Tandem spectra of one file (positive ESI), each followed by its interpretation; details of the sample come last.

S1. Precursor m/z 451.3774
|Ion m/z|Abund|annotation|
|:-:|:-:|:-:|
|451.3709|14||
|433.3673|44|C28H49O3+|
|416.3602|9||
|415.3555|100|C28H47O2+|
|405.3694|12||
|397.3452|18|C28H45O+|
|391.3571|17|C26H47O2+|
|389.3389|12|C26H45O2+|
|331.2957|6||
|303.2664|8|C21H35O+|
|285.2569|7||
|265.2173|8||
|223.2050|6|C15H27O+|
|219.2098|6|C16H27+|
|189.1629|8|C14H21+|
|179.1420|8|C12H19O+|
|165.1279|6|C11H17O+|
|163.1119|6|C11H15O+|
|161.1324|10|C12H17+|
|147.1156|6|C11H15+|
|145.1026|7||
|133.1017|15|C10H13+|
|123.1152|10||
|121.1004|7|C9H13+|
|121.0654|8|C8H9O+|
|111.1168|9|C8H15+|
|109.1014|17|C8H13+|
|99.0794|8|C6H11O+|
|97.1009|22|C7H13+|
|95.0855|17|C7H11+|
|93.0696|8|C7H9+|
|83.0847|25|C6H11+|
|81.0696|11|C6H9+|
|71.0862|10|C5H11+|
|69.0699|21|C5H9+|
|57.0697|14|C4H9+|
Call: Ion formula probably C28H51O4+. (p = 0.69).

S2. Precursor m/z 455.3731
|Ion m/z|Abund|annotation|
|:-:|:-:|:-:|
|419.3494|22|C27H47O3+|
|401.3398|71|C27H45O2+|
|395.3503|66|C25H47O3+|
|391.3566|14|C26H47O2+|
|383.3319|10||
|377.3396|100|C25H45O2+|
|349.3462|18|C24H45O+|
|331.3365|11|C24H43+|
|319.2626|9||
|307.2607|6||
|281.2463|7|C18H33O2+|
|279.2685|13|C19H35O+|
|263.2370|46|C18H31O+|
|257.1857|7||
|245.2262|13|C18H29+|
|193.1588|8|C13H21O+|
|191.1436|7|C13H19O+|
|177.1631|7|C13H21+|
|155.1059|12|C9H15O2+|
|153.1280|8||
|147.1171|7|C11H15+|
|137.1331|10|C10H17+|
|125.1301|9||
|123.1159|15|C9H15+|
|115.0752|7|C6H11O2+|
|111.1152|9||
|109.1001|21|C8H13+|
|99.0800|6|C6H11O+|
|97.1005|19|C7H13+|
|95.0851|15|C7H11+|
|85.1006|9|C6H13+|
|83.0854|16|C6H11+|
|81.0705|9|C6H9+|
|71.0851|17|C5H11+|
|69.0698|17|C5H9+|
|57.0697|18|C4H9+|
Call: C27H51O5+; most likely C27H50O5 as [M+H]+. No structure assigned. (p = 0.70).

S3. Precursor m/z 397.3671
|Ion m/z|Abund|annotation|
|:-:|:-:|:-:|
|281.2467|17|C18H33O2+|
|263.2351|26||
|253.2507|14||
|245.2266|31||
|235.2382|15||
|179.1407|10||
|175.1472|21|C13H19+|
|165.1644|15|C12H21+|
|161.1288|14||
|155.1425|54|C10H19O+|
|151.1096|10||
|147.1162|21|C11H15+|
|141.1279|13|C9H17O+|
|141.0908|9|C8H13O2+|
|139.1087|8||
|137.1310|18||
|133.1011|9|C10H13+|
|125.1320|11|C9H17+|
|123.1157|30|C9H15+|
|121.0989|10||
|119.0858|14|C9H11+|
|111.1169|31|C8H15+|
|111.0777|9||
|109.1003|36|C8H13+|
|97.1014|54|C7H13+|
|95.0855|56|C7H11+|
|93.0699|21|C7H9+|
|85.1012|19|C6H13+|
|83.0856|58|C6H11+|
|81.0697|36|C6H9+|
|71.0857|52|C5H11+|
|69.0696|43|C5H9+|
|59.0488|8|C3H7O+|
|57.0703|100|C4H9+|
|55.0551|10||
|43.0548|22|C3H7+|
Call: Composition C25H49O3+; not identified further. (p = 0.99).

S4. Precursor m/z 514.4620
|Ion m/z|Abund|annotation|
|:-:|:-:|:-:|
|514.4611|26|C34H60NO2+ precursor|
|165.0905|67|C10H13O2+|
|86.0965|100|C5H12N+|
Call: C34H60NO2+; most likely C34H59NO2 as [M+H]+. No structure assigned. (p = 0.87).
Ranked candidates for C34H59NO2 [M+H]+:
  Cc1c(C)c2c(c(CN3CCCCC3)c1O)CCC(C)(CCCC(C)CCCC(C)CCCC(C)C)O2: 0.46
  Cc1c(C)c2c(c(CNC3CCCC3)c1O)CCC(C)(CCCC(C)CCCC(C)CCCC(C)C)O2: 0.16
  Cc1c(C)c2c(c(C)c1O)CCC(C)(CCCC(C)CCCC(C)CCCC(C)CN1CCCCC1)O2 (in silico): 0.04
  none of these: 0.34

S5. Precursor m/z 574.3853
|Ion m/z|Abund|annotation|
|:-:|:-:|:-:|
|574.3831|100|C28H58NNaO7P+ precursor|
|516.3146|5||
|515.3093|72|C25H49NaO7P+|
|146.9813|5|C2H5NaO4P+|
|104.1068|97|C5H14NO+|
|86.0958|9|C5H12N+|
Call: C28H58NNaO7P+; most likely C28H58NO7P as [M+Na]+. No structure assigned. Class: Glycerophospholipids. (p = 0.98).

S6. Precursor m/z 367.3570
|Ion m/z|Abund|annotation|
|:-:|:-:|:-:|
|331.3349|10|C24H43+|
|261.2563|4||
|225.0781|8||
|191.1769|5||
|179.1793|5|C13H23+|
|177.1635|8|C13H21+|
|167.1413|6||
|163.1468|13|C12H19+|
|153.1267|17|C10H17O+|
|149.1307|15||
|137.1312|10|C10H17+|
|135.1154|33||
|129.0921|4||
|125.0960|12|C8H13O+|
|123.1185|8||
|121.1011|10|C9H13+|
|111.1169|11|C8H15+|
|111.0790|5||
|109.1001|15|C8H13+|
|107.0848|22|C8H11+|
|99.1162|6|C7H15+|
|97.1006|32|C7H13+|
|97.0650|16|C6H9O+|
|95.0850|20|C7H11+|
|85.1011|39|C6H13+|
|83.0857|44|C6H11+|
|81.0700|23|C6H9+|
|79.0543|7|C6H7+|
|71.0856|59|C5H11+|
|69.0700|49|C5H9+|
|59.0495|5|C3H7O+|
|57.0700|100|C4H9+|
|55.0544|14|C4H7+|
|43.0546|11|C3H7+|
Call: Composition C24H47O2+; not identified further. Class: Fatty Acyls. (p = 1.00).

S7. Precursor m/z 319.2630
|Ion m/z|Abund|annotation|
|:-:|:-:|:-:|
|319.2619|100|C21H35O2+ precursor|
|287.2356|37|C20H31O+|
|269.2248|36|C20H29+|
|259.2386|21||
|245.2249|44|C18H29+|
|203.1788|31|C15H23+|
|191.1786|22|C14H23+|
|189.1629|25|C14H21+|
|189.1270|26|C13H17O+|
|185.1324|25||
|175.1469|39|C13H19+|
|175.1108|23|C12H15O+|
|171.1157|24|C13H15+|
|163.1482|33|C12H19+|
|163.1118|22|C11H15O+|
|161.1315|38|C12H17+|
|161.0956|27|C11H13O+|
|149.0961|21|C10H13O+|
|147.1166|37|C11H15+|
|137.1319|23|C10H17+|
|135.1166|41|C10H15+|
|133.1004|54|C10H13+|
|131.0847|29|C10H11+|
|121.1008|70|C9H13+|
|119.0854|36|C9H11+|
|109.1011|31|C8H13+|
|107.0850|41|C8H11+|
|105.0703|40|C8H9+|
|95.0853|68|C7H11+|
|93.0695|66|C7H9+|
|83.0849|28|C6H11+|
|81.0700|74|C6H9+|
|79.0543|34|C6H7+|
|67.0548|63|C5H7+|
|57.0701|40|C4H9+|
|55.0545|27|C4H7+|
Call: Composition C21H35O2+; not identified further. (p = 1.00).

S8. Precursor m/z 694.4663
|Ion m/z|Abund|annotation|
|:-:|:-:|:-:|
|694.4641|98|C35H69NO10P+ precursor|
|184.0726|100|C5H15NO4P+|
Call: Composition C35H69NO10P+; not identified further. Class: Glycerophospholipids. (p = 0.99).

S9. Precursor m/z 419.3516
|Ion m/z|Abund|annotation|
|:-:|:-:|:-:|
|419.3499|57|C27H47O3+ precursor|
|401.3410|27|C27H45O2+|
|383.3263|5||
|373.3467|12|C26H45O+|
|329.2792|4||
|305.2476|5|C20H33O2+|
|303.2656|18||
|293.2134|16||
|286.2599|4||
|275.1970|6||
|263.2368|24|C18H31O+|
|189.1590|4||
|165.1602|6||
|151.1112|100|C10H15O+|
|147.1173|6|C11H15+|
|137.0616|4||
|133.1003|5|C10H13+|
|123.1178|5||
|109.1019|16|C8H13+|
|107.0848|7|C8H11+|
|99.0794|14|C6H11O+|
|97.1009|15|C7H13+|
|85.1003|5|C6H13+|
|83.0845|5|C6H11+|
|81.0345|5||
|79.0533|4|C6H7+|
|71.0857|29|C5H11+|
|57.0696|8|C4H9+|
|43.0546|23|C3H7+|
Call: Composition C27H47O3+; not identified further. (p = 0.97).

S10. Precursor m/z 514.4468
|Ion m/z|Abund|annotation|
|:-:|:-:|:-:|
|433.3656|5|C28H49O3+|
|415.3560|8|C28H47O2+|
|46.0654|100|C2H8N+|
Call: Formula only (level 4): ion C30H60NO5+; adduct uncertain.

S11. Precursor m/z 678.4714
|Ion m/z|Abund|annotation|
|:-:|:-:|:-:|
|678.4686|74|C35H69NO9P+ precursor|
|184.0721|100|C5H15NO4P+|
Call: Composition C35H69NO9P+; not identified further. Class: Glycerophospholipids. (p = 0.98).

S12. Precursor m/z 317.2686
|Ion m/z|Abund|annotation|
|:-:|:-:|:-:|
|284.9326|11||
|263.2327|12||
|257.2242|10||
|245.2208|13||
|204.9247|16||
|201.1607|9||
|197.1859|11||
|187.1467|16||
|183.1712|12||
|161.1296|18||
|155.1434|12|C10H19O+|
|155.1060|11|C9H15O2+|
|147.1176|18||
|141.1275|36|C9H17O+|
|133.1016|16|C10H13+|
|123.1165|16|C9H15+|
|119.0845|8|C9H11+|
|111.1159|19|C8H15+|
|111.0790|8||
|109.1017|69|C8H13+|
|107.0840|15||
|105.0663|9||
|97.1004|24|C7H13+|
|95.0848|73|C7H11+|
|91.0531|9|C7H7+|
|85.1004|18|C6H13+|
|85.0653|11|C5H9O+|
|84.9373|15||
|83.0855|48|C6H11+|
|81.0698|59|C6H9+|
|72.0884|18||
|71.0854|34|C5H11+|
|69.0694|11|C5H9+|
|67.0544|31|C5H7+|
|57.0701|100|C4H9+|
|55.0547|57|C4H7+|
Call: Composition C18H37O4+; not identified further. Class: Fatty Acyls. (p = 1.00).

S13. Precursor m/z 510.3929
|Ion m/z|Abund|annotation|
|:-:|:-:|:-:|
|510.3897|83|C26H57NO6P+ precursor|
|184.0728|11|C5H15NO4P+|
|104.1069|100|C5H14NO+|
Call: Lipid LPC O-18:0 (C26H56NO6P, [M+H]+), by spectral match. Branching and the place of the chain on the backbone are not determined. (ether lysophosphatidylcholine).

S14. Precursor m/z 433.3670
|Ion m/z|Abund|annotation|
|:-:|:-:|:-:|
|433.3645|47|C28H49O3+ precursor|
|416.3611|8||
|415.3565|100|C28H47O2+|
|397.3450|13|C28H45O+|
|389.3400|5|C26H45O2+|
|387.3609|5|C27H47O+|
|345.2773|5|C23H37O2+|
|321.2767|4|C21H37O2+|
|317.2830|5|C22H37O+|
|307.2622|6|C20H35O2+|
|303.2664|5|C21H35O+|
|299.2714|5|C22H35+|
|285.2553|5||
|247.2402|6||
|201.1635|5|C15H21+|
|163.1456|6||
|161.1334|6||
|153.1290|7||
|149.1322|5|C11H17+|
|147.1156|5|C11H15+|
|145.0995|5||
|135.1171|4|C10H15+|
|133.1009|5|C10H13+|
|121.0651|7|C8H9O+|
|109.1010|13|C8H13+|
|97.1014|6|C7H13+|
|85.1024|5||
|83.0853|10|C6H11+|
|81.0701|14|C6H9+|
|79.0541|4|C6H7+|
|71.0867|18||
|69.0695|10|C5H9+|
|67.0542|6|C5H7+|
|57.0694|8|C4H9+|
|55.0546|8|C4H7+|
|43.0541|5|C3H7+|
Call: Composition C28H49O3+; not identified further. (p = 0.98).

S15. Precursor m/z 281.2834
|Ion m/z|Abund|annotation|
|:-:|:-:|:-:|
|281.2819|8|C19H37O+ precursor|
|123.1166|13|C9H15+|
|111.1171|7|C8H15+|
|109.1008|33|C8H13+|
|97.1013|40|C7H13+|
|95.0855|51|C7H11+|
|83.0856|66|C6H11+|
|81.0696|52|C6H9+|
|71.0862|11|C5H11+|
|71.0484|5|C4H7O+|
|69.0699|100|C5H9+|
|67.0544|25|C5H7+|
|57.0700|23|C4H9+|
|55.0545|39|C4H7+|
|45.0342|5|C2H5O+|
|43.0545|8|C3H7+|
|41.0389|8|C3H5+|
Call: Composition C19H37O+; not identified further. (p = 1.00).

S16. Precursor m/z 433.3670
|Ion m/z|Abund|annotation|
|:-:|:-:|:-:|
|433.3660|41|C28H49O3+ precursor|
|416.3604|7||
|415.3545|100|C28H47O2+|
|397.3462|16|C28H45O+|
|373.3409|4||
|369.3438|6||
|331.2588|4||
|317.2844|7|C22H37O+|
|317.2461|5|C21H33O2+|
|299.2697|4||
|291.2290|5||
|269.2178|5||
|259.2419|6|C19H31+|
|247.2406|5|C18H31+|
|247.1664|6||
|245.2252|5|C18H29+|
|243.2111|5|C18H27+|
|189.1655|5||
|175.1461|6||
|159.1156|5|C12H15+|
|139.1475|5|C10H19+|
|137.1312|5|C10H17+|
|135.1148|11||
|131.0834|4||
|123.1142|4||
|121.0996|9||
|121.0645|4|C8H9O+|
|109.1002|12|C8H13+|
|107.0842|7||
|105.0704|6|C8H9+|
|97.0654|4|C6H9O+|
|95.0855|11|C7H11+|
|85.1018|5|C6H13+|
|81.0695|17|C6H9+|
|71.0853|5|C5H11+|
|57.0699|17|C4H9+|
Call: Composition C28H49O3+; not identified further. (p = 0.97).

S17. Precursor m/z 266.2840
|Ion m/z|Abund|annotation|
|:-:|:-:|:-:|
|266.2833|97|C18H36N+ precursor|
|137.1349|5||
|123.1169|8|C9H15+|
|111.1147|6||
|109.1013|24|C8H13+|
|98.0968|9|C6H12N+|
|97.1014|28|C7H13+|
|95.0855|100|C7H11+|
|84.0802|4|C5H10N+|
|83.0858|46|C6H11+|
|81.0698|58|C6H9+|
|71.0860|8|C5H11+|
|70.0646|13|C4H8N+|
|69.0702|90|C5H9+|
|67.0548|63|C5H7+|
|57.0701|14|C4H9+|
|56.0499|29|C3H6N+|
|55.0546|74|C4H7+|
|44.0502|11|C2H6N+|
|43.0548|14|C3H7+|
|41.0386|15|C3H5+|
Call: Composition C18H36N+; not identified further. (p = 1.00).

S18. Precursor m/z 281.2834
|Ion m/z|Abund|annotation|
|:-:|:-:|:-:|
|281.2828|9|C19H37O+ precursor|
|133.1009|4||
|123.1155|13||
|111.1176|8||
|109.1006|18|C8H13+|
|105.0703|5||
|97.1009|45|C7H13+|
|95.0856|69|C7H11+|
|93.0697|7|C7H9+|
|83.0858|100|C6H11+|
|81.0699|56|C6H9+|
|71.0854|17|C5H11+|
|71.0494|5|C4H7O+|
|69.0700|96|C5H9+|
|67.0546|43|C5H7+|
|57.0700|29|C4H9+|
|55.0544|52|C4H7+|
|43.0551|13|C3H7+|
Call: Composition C19H37O+; not identified further. (p = 1.00).

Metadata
Sample origin: Homo sapiens
Acquired on: 6545 Q-TOF LC/MS
Project: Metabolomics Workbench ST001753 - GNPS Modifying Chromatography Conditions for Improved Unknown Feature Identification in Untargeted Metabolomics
